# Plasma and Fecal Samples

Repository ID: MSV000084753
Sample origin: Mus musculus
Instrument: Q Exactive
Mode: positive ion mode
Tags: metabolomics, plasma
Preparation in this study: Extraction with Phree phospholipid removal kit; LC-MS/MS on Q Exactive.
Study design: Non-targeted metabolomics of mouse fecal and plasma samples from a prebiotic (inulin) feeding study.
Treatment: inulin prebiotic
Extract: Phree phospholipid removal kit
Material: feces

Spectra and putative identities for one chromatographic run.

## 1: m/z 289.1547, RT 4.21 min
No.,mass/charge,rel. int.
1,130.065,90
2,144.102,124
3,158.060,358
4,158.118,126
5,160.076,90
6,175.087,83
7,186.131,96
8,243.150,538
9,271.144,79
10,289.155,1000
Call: Ion C16H21N2O3+, likely [M+H]+ of C16H20N2O3; structure open. Class: Carboxylic acids and derivatives. Estimated probability 0.78.
Annotated peaks: m/z 130.065 C9H8N+; m/z 144.102 C7H14NO2+; m/z 158.060 C10H8NO+; m/z 158.118 C8H16NO2+; m/z 160.076 C10H10NO+; m/z 175.087 C10H11N2O+; m/z 243.150 C15H19N2O+ (loss of CH2O2); m/z 271.144 C16H19N2O2+ (loss of H2O); m/z 289.155 precursor

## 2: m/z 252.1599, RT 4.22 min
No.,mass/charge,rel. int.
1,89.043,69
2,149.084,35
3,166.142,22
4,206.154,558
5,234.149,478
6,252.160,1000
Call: Ion C14H22NO3+, likely [M+H]+ of C14H21NO3; structure open. Estimated probability 0.93.
Possible structures for C14H21NO3 [M+H]+ (probability): 10% CC(C)CC(NCCc1ccc(O)cc1)C(=O)O; 6% 8-(5-hydroxy-6-methyl-2-pyridinyl)octanoic acid, Cc1nc(CCCCCCCC(=O)O)ccc1O; 5% 2-[(2-hydroxy-2-phenylethyl)amino]-4-methylpentanoic acid, CC(C)CC(NCC(O)c1ccccc1)C(=O)O; 79% something else
Annotated peaks: m/z 206.154 C13H20NO+ (loss of CH2O2); m/z 234.149 C14H20NO2+ (loss of H2O); m/z 252.160 precursor

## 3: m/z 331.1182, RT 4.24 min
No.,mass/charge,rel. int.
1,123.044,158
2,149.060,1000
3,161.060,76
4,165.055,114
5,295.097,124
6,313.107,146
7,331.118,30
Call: Ion C18H19O6+, likely [M+H]+ of C18H18O6; structure open. Estimated probability 0.99.
Possible structures for C18H18O6 [M+H]+ (probability): 13% 3,4-bis[(3,4-dihydroxyphenyl)methyl]oxolan-2-one, O=C1OCC(Cc2ccc(O)c(O)c2)C1Cc1ccc(O)c(O)c1; 6% O=C1OCC(Cc2cc(O)cc(O)c2)C1Cc1cc(O)cc(O)c1 (in silico); 81% something else
Annotated peaks: m/z 123.044 C7H7O2+; m/z 149.060 C9H9O2+; m/z 161.060 C10H9O2+; m/z 165.055 C9H9O3+; m/z 295.097 C18H15O4+ (loss of 2 H2O); m/z 313.107 C18H17O5+ (loss of H2O); m/z 331.118 precursor

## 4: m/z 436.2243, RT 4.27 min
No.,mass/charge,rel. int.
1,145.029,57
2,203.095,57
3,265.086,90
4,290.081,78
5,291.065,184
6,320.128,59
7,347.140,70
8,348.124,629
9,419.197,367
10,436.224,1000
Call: Ion C25H30N3O4+, likely [M+H]+ of C25H29N3O4; structure open. Estimated probability 0.96.
Possible structures for C25H29N3O4 [M+H]+ (probability): 28% Cadabicine, O=C1C=Cc2ccc(O)c(c2)Oc2ccc(cc2)C=CC(=O)NCCCNCCCCN1; 8% O=C1C=Cc2ccc(cc2)Oc2cc(ccc2O)C=CC(=O)NCCCNCCCCN1 (in silico); 64% something else
Annotated peaks: m/z 145.029 C9H5O2+; m/z 265.086 C17H13O3+; m/z 290.081 C18H12NO3+; m/z 291.065 C18H11O4+; m/z 320.128 C20H18NO3+; m/z 347.140 C21H19N2O3+ (loss of C4H11NO); m/z 348.124 C21H18NO4+ (loss of C4H12N2); m/z 419.197 C25H27N2O4+ (loss of NH3); m/z 436.224 precursor

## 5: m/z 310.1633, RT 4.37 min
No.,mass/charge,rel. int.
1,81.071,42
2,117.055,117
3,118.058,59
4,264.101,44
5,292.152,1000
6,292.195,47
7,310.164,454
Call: The ion is C14H25NNaO5+. This ion alone may not settle the call. Estimated probability 0.97.
Annotated peaks: m/z 81.071 C6H9+; m/z 117.055 C5H9O3+; m/z 292.152 C14H23NNaO4+ (loss of H2O); m/z 310.164 precursor

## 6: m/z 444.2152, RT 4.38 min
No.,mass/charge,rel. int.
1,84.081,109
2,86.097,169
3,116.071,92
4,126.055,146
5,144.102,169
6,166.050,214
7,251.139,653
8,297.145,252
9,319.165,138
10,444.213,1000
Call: Ion C23H30N3O6+, likely [M+H]+ of C23H29N3O6; structure open. Class: Carboxylic acids and derivatives. Estimated probability 0.90.
Annotated peaks: m/z 84.081 C5H10N+; m/z 86.097 C5H12N+; m/z 116.071 C5H10NO2+; m/z 126.055 C6H8NO2+; m/z 144.102 C7H14NO2+; m/z 166.050 C8H8NO3+; m/z 251.139 C13H19N2O3+; m/z 297.145 C14H21N2O5+; m/z 319.165 C17H23N2O4+; m/z 444.213 precursor

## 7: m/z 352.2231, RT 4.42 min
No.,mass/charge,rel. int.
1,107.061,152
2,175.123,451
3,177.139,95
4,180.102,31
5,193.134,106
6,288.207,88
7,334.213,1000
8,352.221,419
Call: Ion C18H30N3O4+, likely [M+H]+ of C18H29N3O4; structure open. Estimated probability 0.90.
Annotated peaks: m/z 107.061 C6H7N2+; m/z 175.123 C11H15N2+; m/z 177.139 C11H17N2+; m/z 193.134 C11H17N2O+; m/z 288.207 C17H26N3O+ (loss of CH2O2 + H2O); m/z 334.213 C18H28N3O3+ (loss of H2O); m/z 352.221 precursor

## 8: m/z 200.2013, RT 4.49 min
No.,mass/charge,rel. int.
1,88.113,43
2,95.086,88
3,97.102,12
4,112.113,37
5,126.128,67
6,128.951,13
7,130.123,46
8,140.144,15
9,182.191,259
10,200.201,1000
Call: Ion C12H26NO+, likely [M+H]+ of C12H25NO; structure open. Estimated probability 0.94.
Annotated peaks: m/z 88.113 C5H14N+; m/z 95.086 C7H11+; m/z 97.102 C7H13+; m/z 112.113 C7H14N+ (loss of C5H12O); m/z 126.128 C8H16N+ (loss of C4H10O); m/z 130.123 C7H16NO+ (loss of C5H10); m/z 140.144 C9H18N+ (loss of C3H8O); m/z 182.191 C12H24N+ (loss of H2O); m/z 200.201 precursor

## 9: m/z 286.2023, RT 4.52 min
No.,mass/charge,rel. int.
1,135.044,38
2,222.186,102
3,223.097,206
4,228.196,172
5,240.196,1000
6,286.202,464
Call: The ion is C15H28NO4+. Class: Carboxylic acids and derivatives. Estimated probability 1.00.
Annotated peaks: m/z 222.186 C14H24NO+ (loss of CH2O2 + H2O); m/z 228.196 C13H26NO2+ (loss of C2H2O2); m/z 240.196 C14H26NO2+ (loss of CH2O2); m/z 286.202 precursor

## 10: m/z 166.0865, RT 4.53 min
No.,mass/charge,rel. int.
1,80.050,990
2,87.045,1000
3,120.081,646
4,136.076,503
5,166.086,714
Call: The ion is C9H12NO2+. Estimated probability 1.00.
Annotated peaks: m/z 80.050 C5H6N+ (loss of C4H6O2); m/z 87.045 C4H7O2+ (loss of C5H5N); m/z 120.081 C8H10N+ (loss of CH2O2); m/z 136.076 C8H10NO+ (loss of CH2O); m/z 166.086 precursor

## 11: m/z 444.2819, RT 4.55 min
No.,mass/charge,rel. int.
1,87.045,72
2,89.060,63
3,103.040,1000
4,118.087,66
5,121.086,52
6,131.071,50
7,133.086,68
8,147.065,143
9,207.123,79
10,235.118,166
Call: Ion C19H42NO10+, likely [M+NH4]+ of C19H38O10; structure open. Class: Carboxylic acids and derivatives. Estimated probability 0.95.
Possible structures for C19H38O10 [M+NH4]+ (probability): 4% CC(C)(C)OC(=O)COCCOCCOCCOCCOCCOCCOCO (in silico); 4% CC(C)OCCOCCOCCOCCOCCOCCOCCOCC(=O)O; 3% CCOC(=O)COCCOCCOCCOCCOCCOCCOCCOC; 89% something else
Annotated peaks: m/z 87.045 C4H7O2+; m/z 89.060 C4H9O2+; m/z 103.040 C4H7O3+; m/z 121.086 C5H13O3+; m/z 131.071 C6H11O3+; m/z 133.086 C6H13O3+; m/z 147.065 C6H11O4+; m/z 207.123 C9H19O5+; m/z 235.118 C10H19O6+

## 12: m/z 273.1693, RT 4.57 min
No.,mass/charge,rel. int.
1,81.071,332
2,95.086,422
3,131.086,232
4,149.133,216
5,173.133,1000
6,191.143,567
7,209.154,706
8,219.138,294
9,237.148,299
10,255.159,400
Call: Ion C14H25O5+, likely [M+H]+ of C14H24O5; structure open. Estimated probability 0.98.
Annotated peaks: m/z 81.071 C6H9+; m/z 95.086 C7H11+; m/z 131.086 C10H11+; m/z 149.133 C11H17+; m/z 173.133 C13H17+; m/z 191.143 C13H19O+ (loss of CH6O4); m/z 209.154 C13H21O2+ (loss of CH2O2 + H2O); m/z 219.138 C14H19O2+ (loss of 3 H2O); m/z 237.148 C14H21O3+ (loss of 2 H2O); m/z 255.159 C14H23O4+ (loss of H2O)

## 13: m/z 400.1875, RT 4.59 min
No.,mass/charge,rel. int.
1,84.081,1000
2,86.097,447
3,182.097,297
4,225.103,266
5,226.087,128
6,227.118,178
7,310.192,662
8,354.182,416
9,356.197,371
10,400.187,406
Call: Best ion formula, uncertain: C21H26N3O5+. Estimated probability 0.78.
Annotated peaks: m/z 84.081 C5H10N+; m/z 86.097 C5H12N+; m/z 182.097 C13H12N+; m/z 225.103 C14H13N2O+; m/z 226.087 C14H12NO2+; m/z 227.118 C14H15N2O+; m/z 310.192 C19H24N3O+ (loss of C2H2O4); m/z 354.182 C20H24N3O3+ (loss of CH2O2); m/z 356.197 C20H26N3O3+ (loss of CO2); m/z 400.187 precursor

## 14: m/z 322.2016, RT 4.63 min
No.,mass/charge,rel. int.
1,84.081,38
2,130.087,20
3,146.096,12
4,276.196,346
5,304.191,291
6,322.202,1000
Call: The ion is C18H28NO4+. Estimated probability 1.00.
Annotated peaks: m/z 84.081 C5H10N+; m/z 130.087 C6H12NO2+; m/z 276.196 C17H26NO2+ (loss of CH2O2); m/z 304.191 C18H26NO3+ (loss of H2O); m/z 322.202 precursor

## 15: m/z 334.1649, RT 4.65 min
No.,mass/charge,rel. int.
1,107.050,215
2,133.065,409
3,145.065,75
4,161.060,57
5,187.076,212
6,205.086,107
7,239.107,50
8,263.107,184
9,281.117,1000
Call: The ion is C18H24NO5+. Estimated probability 1.00.
Annotated peaks: m/z 107.050 C7H7O+; m/z 133.065 C9H9O+; m/z 145.065 C10H9O+; m/z 161.060 C10H9O2+; m/z 187.076 C12H11O2+; m/z 205.086 C12H13O3+; m/z 239.107 C16H15O2+ (loss of C2H9NO3); m/z 263.107 C18H15O2+ (loss of H9NO3); m/z 281.117 C18H17O3+ (loss of 2 H2O + NH3)

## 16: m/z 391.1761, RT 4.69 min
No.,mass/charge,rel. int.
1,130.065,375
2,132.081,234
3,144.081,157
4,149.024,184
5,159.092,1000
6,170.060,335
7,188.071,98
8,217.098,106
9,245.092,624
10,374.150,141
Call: H-trp-trp-oh, C22H22N4O3, [M+H]+, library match (level 2). SMILES NC(Cc1c[nH]c2ccccc12)C(=O)NC(Cc1c[nH]c2ccccc12)C(=O)O. Class: Carboxylic acids and derivatives.
Annotated peaks: m/z 130.065 C9H8N+ indolylmethyl (quinolinium); m/z 132.081 C9H10N+ (piece *Cc1c[nH]c2ccccc12); m/z 144.081 C10H10N+; m/z 149.024 C8H5O3+; m/z 159.092 C10H11N2+ tryptophan immonium; m/z 170.060 C11H8NO+; m/z 188.071 C11H10NO2+ (piece *C(Cc1c[nH]c2ccccc12)C(=O)O); m/z 217.098 C12H13N2O2+; m/z 245.092 C13H13N2O3+; m/z 374.150 C22H20N3O3+ (loss of NH3)

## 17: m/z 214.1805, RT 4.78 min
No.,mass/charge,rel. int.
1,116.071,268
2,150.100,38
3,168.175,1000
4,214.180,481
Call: Ion C12H24NO2+, likely [M+H]+ of C12H23NO2; structure open. Class: Carboxylic acids and derivatives. Estimated probability 0.99.
Possible structures for C12H23NO2 [M+H]+ (probability): 9% 1-(3-methylbutylamino)cyclohexane-1-carboxylic acid, CC(C)CCNC1(C(=O)O)CCCCC1; 5% 1-heptan-2-ylpyrrolidine-2-carboxylic acid, CCCCCC(C)N1CCCC1C(=O)O; 5% CCC=CCCCNC(C(=O)O)C(C)C; 81% something else
Annotated peaks: m/z 116.071 C5H10NO2+ (loss of C7H14); m/z 168.175 C11H22N+ (loss of CH2O2); m/z 214.180 precursor

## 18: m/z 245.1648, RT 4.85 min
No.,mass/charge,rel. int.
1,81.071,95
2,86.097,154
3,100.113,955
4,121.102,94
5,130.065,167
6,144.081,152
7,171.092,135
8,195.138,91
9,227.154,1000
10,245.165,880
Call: The ion is C15H21N2O+. Estimated probability 0.92.
Annotated peaks: m/z 81.071 C6H9+; m/z 86.097 C5H12N+; m/z 100.113 C6H14N+; m/z 121.102 C9H13+; m/z 130.065 C9H8N+; m/z 144.081 C10H10N+; m/z 171.092 C11H11N2+ (loss of C4H10O); m/z 227.154 C15H19N2+ (loss of H2O); m/z 245.165 precursor

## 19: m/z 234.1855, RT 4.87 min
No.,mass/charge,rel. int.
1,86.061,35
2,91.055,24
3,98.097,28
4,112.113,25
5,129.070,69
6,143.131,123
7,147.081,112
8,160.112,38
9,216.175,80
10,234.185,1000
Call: Ion C15H24NO+, likely [M+H]+ of C15H23NO; structure open. Class: Benzene and substituted derivatives. Estimated probability 0.96.
Annotated peaks: m/z 86.061 C4H8NO+; m/z 91.055 C7H7+; m/z 98.097 C6H12N+; m/z 112.113 C7H14N+; m/z 147.081 C10H11O+ (loss of C5H13N); m/z 160.112 C11H14N+ (loss of C4H10O); m/z 216.175 C15H22N+ (loss of H2O); m/z 234.185 precursor

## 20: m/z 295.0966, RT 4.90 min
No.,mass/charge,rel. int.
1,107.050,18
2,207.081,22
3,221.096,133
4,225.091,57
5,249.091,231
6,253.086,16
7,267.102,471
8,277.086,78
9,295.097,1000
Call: The ion is C18H15O4+. Estimated probability 1.00.
Annotated peaks: m/z 207.081 C15H11O+ (loss of C3H4O3); m/z 221.096 C16H13O+ (loss of C2H2O3); m/z 225.091 C15H13O2+ (loss of C3H2O2); m/z 249.091 C17H13O2+ (loss of CH2O2); m/z 267.102 C17H15O3+ (loss of CO); m/z 277.086 C18H13O3+ (loss of H2O); m/z 295.097 precursor

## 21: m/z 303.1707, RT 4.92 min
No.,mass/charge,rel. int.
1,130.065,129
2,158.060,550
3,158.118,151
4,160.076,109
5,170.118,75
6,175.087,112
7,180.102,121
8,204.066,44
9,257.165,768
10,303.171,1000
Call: Ion C17H23N2O3+, likely [M+H]+ of C17H22N2O3; structure open. Estimated probability 0.97.
Annotated peaks: m/z 130.065 C9H8N+; m/z 158.060 C10H8NO+; m/z 158.118 C8H16NO2+; m/z 160.076 C10H10NO+; m/z 170.118 C9H16NO2+; m/z 175.087 C10H11N2O+; m/z 180.102 C10H14NO2+; m/z 204.066 C11H10NO3+ (loss of C6H13N); m/z 257.165 C16H21N2O+ (loss of CH2O2); m/z 303.171 precursor

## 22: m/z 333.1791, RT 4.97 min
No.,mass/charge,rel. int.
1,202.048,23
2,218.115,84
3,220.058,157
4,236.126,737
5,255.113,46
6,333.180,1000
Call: Ion C16H26N2NaO4+, likely [M+Na]+ of C16H26N2O4; structure open. Estimated probability 0.99.
Possible structures for C16H26N2O4 [M+Na]+ (probability): 17% O=C(CCC(=O)N1CCCC1C(=O)O)NC1CCCCCC1; 83% something else
Annotated peaks: m/z 218.115 C11H17NNaO2+; m/z 220.058 C9H11NNaO4+; m/z 236.126 C11H19NNaO3+ (loss of C5H7NO); m/z 333.180 precursor

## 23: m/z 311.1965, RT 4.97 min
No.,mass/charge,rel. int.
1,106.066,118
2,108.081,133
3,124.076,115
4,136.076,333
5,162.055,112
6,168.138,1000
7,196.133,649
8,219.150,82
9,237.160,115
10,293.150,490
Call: Ion C16H27N2O4+, likely [M+H]+ of C16H26N2O4; structure open. Class: Carboxylic acids and derivatives. This ion alone may not settle the call. Estimated probability 0.92.
Annotated peaks: m/z 106.066 C7H8N+; m/z 108.081 C7H10N+; m/z 124.076 C7H10NO+; m/z 136.076 C8H10NO+; m/z 162.055 C9H8NO2+; m/z 168.138 C10H18NO+; m/z 196.133 C11H18NO2+; m/z 219.150 C13H19N2O+ (loss of C3H8O3); m/z 237.160 C13H21N2O2+ (loss of C3H6O2)

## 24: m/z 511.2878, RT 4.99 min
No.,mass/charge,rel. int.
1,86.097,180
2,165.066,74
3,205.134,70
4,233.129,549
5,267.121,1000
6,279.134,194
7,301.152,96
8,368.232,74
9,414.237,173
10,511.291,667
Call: Ion C26H40N4NaO5+, likely [M+Na]+ of C26H40N4O5; structure open. Class: Polypeptides. Estimated probability 0.93.
Annotated peaks: m/z 86.097 C5H12N+; m/z 165.066 C8H9N2O2+; m/z 205.134 C12H17N2O+; m/z 233.129 C13H17N2O2+; m/z 267.121 C12H20NaO5+; m/z 279.134 C14H19N2O4+; m/z 414.237 C21H33N3NaO4+ (loss of C5H7NO); m/z 511.291 precursor

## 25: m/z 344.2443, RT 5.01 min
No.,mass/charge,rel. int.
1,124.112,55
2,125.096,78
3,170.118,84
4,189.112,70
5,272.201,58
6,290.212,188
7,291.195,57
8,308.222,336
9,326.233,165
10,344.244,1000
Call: The ion is C18H34NO5+. Estimated probability 0.99.
Annotated peaks: m/z 124.112 C8H14N+; m/z 125.096 C8H13O+; m/z 170.118 C9H16NO2+; m/z 189.112 C9H17O4+; m/z 272.201 C18H26NO+ (loss of H8O4); m/z 290.212 C18H28NO2+ (loss of 3 H2O); m/z 291.195 C18H27O3+ (loss of 2 H2O + NH3); m/z 308.222 C18H30NO3+ (loss of 2 H2O); m/z 326.233 C18H32NO4+ (loss of H2O); m/z 344.244 precursor

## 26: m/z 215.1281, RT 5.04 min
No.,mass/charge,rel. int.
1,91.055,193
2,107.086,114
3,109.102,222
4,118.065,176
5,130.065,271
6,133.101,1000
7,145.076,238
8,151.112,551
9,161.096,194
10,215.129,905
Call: The ion is C11H19O4+. Estimated probability 1.00.
Annotated peaks: m/z 91.055 C7H7+; m/z 107.086 C8H11+; m/z 109.102 C8H13+; m/z 133.101 C10H13+ (loss of CH6O4); m/z 151.112 C10H15O+ (loss of CH2O2 + H2O); m/z 161.096 C11H13O+ (loss of 3 H2O); m/z 215.129 precursor

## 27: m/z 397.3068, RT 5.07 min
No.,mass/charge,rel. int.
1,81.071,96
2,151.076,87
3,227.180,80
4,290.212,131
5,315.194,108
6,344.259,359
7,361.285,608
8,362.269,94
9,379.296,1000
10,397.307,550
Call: The ion is C22H41N2O4+. Possibly formed in the source. Estimated probability 1.00.
Annotated peaks: m/z 81.071 C6H9+; m/z 151.076 C9H11O2+; m/z 344.259 C22H34NO2+ (loss of 2 H2O + NH3); m/z 361.285 C22H37N2O2+ (loss of 2 H2O); m/z 362.269 C22H36NO3+ (loss of H2O + NH3); m/z 379.296 C22H39N2O3+ (loss of H2O); m/z 397.307 precursor

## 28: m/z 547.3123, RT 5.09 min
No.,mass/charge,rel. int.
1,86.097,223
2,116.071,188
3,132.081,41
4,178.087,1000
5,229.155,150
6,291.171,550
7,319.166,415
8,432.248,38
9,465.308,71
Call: Ion C28H43N4O7+, likely [M+H]+ of C28H42N4O7; structure open. Estimated probability 0.94.
Annotated peaks: m/z 86.097 C5H12N+; m/z 116.071 C5H10NO2+; m/z 132.081 C9H10N+; m/z 178.087 C10H12NO2+; m/z 229.155 C11H21N2O3+; m/z 291.171 C16H23N2O3+; m/z 319.166 C17H23N2O4+; m/z 465.308 C24H41N4O5+ (loss of C4H2O2)

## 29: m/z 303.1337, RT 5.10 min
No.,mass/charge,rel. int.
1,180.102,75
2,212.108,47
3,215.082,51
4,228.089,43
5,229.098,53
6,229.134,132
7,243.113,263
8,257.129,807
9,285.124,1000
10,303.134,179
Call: Ion C16H19N2O4+, likely [M+H]+ of C16H18N2O4; structure open. Estimated probability 0.96.
Possible structures for C16H18N2O4 [M+H]+ (probability): 38% C=CC1=C(C)C(=CC2=C(C)C(CCC(=O)O)C(=O)N2)NC1=O; 35% C=CC1=C(C)C(=O)NC1=CC1=C(C)C(CCC(=O)O)C(=O)N1; 27% something else
Annotated peaks: m/z 180.102 C10H14NO2+; m/z 212.108 C14H14NO+ (loss of C2H5NO3); m/z 215.082 C12H11N2O2+ (loss of C4H8O2); m/z 229.098 C13H13N2O2+ (loss of C3H6O2); m/z 229.134 C14H17N2O+ (loss of C2H2O3); m/z 243.113 C14H15N2O2+ (loss of C2H4O2); m/z 257.129 C15H17N2O2+ (loss of CH2O2); m/z 285.124 C16H17N2O3+ (loss of H2O); m/z 303.134 precursor

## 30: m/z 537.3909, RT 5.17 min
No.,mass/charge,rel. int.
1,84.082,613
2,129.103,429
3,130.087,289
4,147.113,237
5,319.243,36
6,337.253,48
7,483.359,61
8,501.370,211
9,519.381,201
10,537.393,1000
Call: Ion C30H53N2O6+, likely [M+H]+ of C30H52N2O6; structure open. Class: Steroids and steroid derivatives. Estimated probability 0.97.
Possible structures for C30H52N2O6 [M+H]+ (probability): 7% Lys-bMCA, CC(CCC(=O)NC(CCCCN)C(=O)O)C1CCC2C3C(O)C(O)C4CC(O)CCC4(C)C3CCC12C (in silico); 5% Lys-CA, CC(CCC(=O)NC(CCCCN)C(=O)O)C1CCC2C3C(O)CC4CC(O)CCC4(C)C3CC(O)C12C; 88% something else
Annotated peaks: m/z 84.082 C5H10N+; m/z 129.103 C6H13N2O+; m/z 130.087 C6H12NO2+; m/z 147.113 C6H15N2O2+; m/z 483.359 C30H47N2O3+ (loss of 3 H2O); m/z 501.370 C30H49N2O4+ (loss of 2 H2O); m/z 519.381 C30H51N2O5+ (loss of H2O); m/z 537.393 precursor

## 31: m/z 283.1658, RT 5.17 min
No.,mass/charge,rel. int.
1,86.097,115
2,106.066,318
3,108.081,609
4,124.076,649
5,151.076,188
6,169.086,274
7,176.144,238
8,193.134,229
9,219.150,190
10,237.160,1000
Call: Best ion formula, uncertain: C14H23N2O4+. Class: Carboxylic acids and derivatives. Estimated probability 0.78.
Annotated peaks: m/z 86.097 C5H12N+; m/z 106.066 C7H8N+; m/z 108.081 C7H10N+; m/z 124.076 C7H10NO+; m/z 151.076 C9H11O2+; m/z 169.086 C9H13O3+; m/z 176.144 C12H18N+; m/z 193.134 C11H17N2O+ (loss of C3H6O3); m/z 219.150 C13H19N2O+ (loss of CH2O2 + H2O); m/z 237.160 C13H21N2O2+ (loss of CH2O2)

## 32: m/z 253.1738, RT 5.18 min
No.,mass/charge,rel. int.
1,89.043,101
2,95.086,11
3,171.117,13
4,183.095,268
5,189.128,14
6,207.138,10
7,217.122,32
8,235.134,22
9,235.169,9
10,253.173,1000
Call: The ion is C14H25N2S+. Estimated probability 0.99.
Possible structures for C14H24N2S [M+H]+ (probability): 13% CCC(CC)N(CCCSC)c1ccccn1 (in silico); 87% something else
Annotated peaks: m/z 89.043 C4H9S+; m/z 183.095 C9H15N2S+ (loss of C5H10); m/z 253.173 precursor

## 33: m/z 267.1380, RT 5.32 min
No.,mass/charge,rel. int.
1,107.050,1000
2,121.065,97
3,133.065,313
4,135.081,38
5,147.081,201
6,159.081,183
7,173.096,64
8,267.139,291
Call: The ion is C18H19O2+. Estimated probability 1.00.
Annotated peaks: m/z 107.050 C7H7O+; m/z 121.065 C8H9O+; m/z 133.065 C9H9O+; m/z 147.081 C10H11O+; m/z 159.081 C11H11O+; m/z 173.096 C12H13O+ (loss of C6H6O); m/z 267.139 precursor

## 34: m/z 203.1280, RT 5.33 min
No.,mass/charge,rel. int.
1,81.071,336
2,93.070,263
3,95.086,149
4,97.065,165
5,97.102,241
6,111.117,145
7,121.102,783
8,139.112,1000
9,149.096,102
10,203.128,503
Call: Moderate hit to Sebacic acid, O=C(O)CCCCCCCCC(=O)O; C10H18O4 as [M+H]+. The formula is firmer than the structure. Lipid shorthand: FA 10:1;O2. Class: Fatty Acyls.
Annotated peaks: m/z 81.071 C6H9+; m/z 93.070 C7H9+; m/z 95.086 C7H11+; m/z 97.065 C6H9O+; m/z 97.102 C7H13+; m/z 111.117 C8H15+ (loss of C2H4O4); m/z 121.102 C9H13+ (loss of CH6O4); m/z 139.112 C9H15O+ (loss of CH2O2 + H2O); m/z 149.096 C10H13O+ (loss of 3 H2O); m/z 203.128 precursor

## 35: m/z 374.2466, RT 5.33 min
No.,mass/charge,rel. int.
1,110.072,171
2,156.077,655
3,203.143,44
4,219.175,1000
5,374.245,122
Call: Ion C21H32N3O3+, likely [M+H]+ of C21H31N3O3; structure open. Class: Carboxylic acids and derivatives. Estimated probability 0.97.
Possible structures for C21H31N3O3 [M+H]+ (probability): 20% CC(C)(C)c1cc(CNC(Cc2cnc[nH]2)C(=O)O)cc(C(C)(C)C)c1O (in silico); 80% something else
Annotated peaks: m/z 110.072 C5H8N3+; m/z 156.077 C6H10N3O2+; m/z 203.143 C14H19O+; m/z 219.175 C15H23O+; m/z 374.245 precursor

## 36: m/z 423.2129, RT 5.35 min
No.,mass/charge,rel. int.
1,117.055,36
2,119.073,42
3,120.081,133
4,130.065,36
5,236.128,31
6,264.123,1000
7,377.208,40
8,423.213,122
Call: Ion C21H31N2O7+, likely [M+H]+ of C21H30N2O7; structure open. Class: Carboxylic acids and derivatives. Estimated probability 0.96.
Possible structures for C21H30N2O7 [M+H]+ (probability): 10% CC(C)CC(NC(=O)C(Cc1ccccc1)NC(CCCC(=O)O)C(=O)O)C(=O)O (in silico); 4% CCC(C)C(NC(=O)C(Cc1ccccc1)NC(CCCC(=O)O)C(=O)O)C(=O)O (in silico); 86% something else
Annotated peaks: m/z 120.081 C8H10N+; m/z 264.123 C14H18NO4+; m/z 423.213 precursor

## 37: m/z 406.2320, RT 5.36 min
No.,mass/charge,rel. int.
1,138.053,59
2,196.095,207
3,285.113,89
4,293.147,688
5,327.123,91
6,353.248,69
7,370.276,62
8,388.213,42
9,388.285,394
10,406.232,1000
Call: Ion C19H33N3NaO5+, likely [M+Na]+ of C19H33N3O5; structure open. Estimated probability 0.98.
Annotated peaks: m/z 138.053 C5H9NNaO2+; m/z 196.095 C8H15NNaO3+; m/z 293.147 C13H22N2NaO4+; m/z 406.232 precursor

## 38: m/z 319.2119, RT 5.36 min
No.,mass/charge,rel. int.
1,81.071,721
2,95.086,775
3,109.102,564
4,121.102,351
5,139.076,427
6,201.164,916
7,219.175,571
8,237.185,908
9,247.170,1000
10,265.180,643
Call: Ion C16H31O6+, likely [M+H]+ of C16H30O6; structure open. Class: Fatty Acyls. Estimated probability 0.99.
Possible structures for C16H30O6 [M+H]+ (probability): 23% 7,8-dihydroxyhexadecanedioic acid, O=C(O)CCCCCCCC(O)C(O)CCCCCC(=O)O; 77% something else
Annotated peaks: m/z 81.071 C6H9+; m/z 95.086 C7H11+; m/z 109.102 C8H13+; m/z 121.102 C9H13+; m/z 139.076 C8H11O2+; m/z 201.164 C15H21+; m/z 219.175 C15H23O+; m/z 237.185 C15H25O2+ (loss of CH6O4); m/z 247.170 C16H23O2+ (loss of H8O4); m/z 265.180 C16H25O3+ (loss of 3 H2O)
